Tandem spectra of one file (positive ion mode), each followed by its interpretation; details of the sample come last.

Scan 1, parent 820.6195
faint | 86.0969, 184.0313, 185.0554, 185.0767, 359.2415, 423.7452, 433.1846, 453.7769, 476.0119, 505.8828, 816.7177, 817.6084, 817.7205, 818.7761
moderate | 125.0012, 186.0796, 820.6201 [precursor]
intense | 184.0735 [C5H15NO4P+]
ID: [M+H]+ of PC O-40:6, C48H86NO7P (rule-based lipid annotation). Only the total of carbons and double bonds is known. RT = 11.5 min

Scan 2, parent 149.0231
faint | 90.9038, 93.0712
moderate | 121.0283 [C7H5O2+ (CO lost)]
intense | 149.0234 [precursor]
ID: Ion formula C8H5O3+; adduct and structure open. RT = 5.7 min

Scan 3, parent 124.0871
faint | 81.0706, 111.9414, 115.9700, 116.9753
moderate | 83.0606 [C4H7N2+ (C2H3N lost)]
intense | 124.0870 [precursor]
ID: Ion formula C6H10N3+; adduct and structure open. RT = 13.7 min

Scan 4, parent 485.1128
faint | 140.0720 [C4H11FNO3+], 223.0633 [C12H9FN2Na+], 225.0579 [C11H13O3S+], 226.0447, 226.0695, 227.0385 [C11H6F2N2Na+], 245.9824, 266.0101 [C9H7F3NO3S+], 299.0848, 307.1878, 318.8780, 356.9033, 398.8094, 398.9166, 432.0927, 449.1154 [C22H20F3N2O3S+ (CHNa lost)], 482.3065
intense | 485.1137 [precursor]
ID: Ion formula C23H21F3N2NaO3S+; adduct and structure open. Another ion of the same compound would help confirm this. RT = 9.6 min

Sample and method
MS platform: maXis 4G
Study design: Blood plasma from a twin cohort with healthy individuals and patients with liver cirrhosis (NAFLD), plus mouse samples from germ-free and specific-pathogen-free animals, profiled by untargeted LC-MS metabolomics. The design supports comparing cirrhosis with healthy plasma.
Run details: run type: blank
Data set: Nobel twin study blood plasma
MassIVE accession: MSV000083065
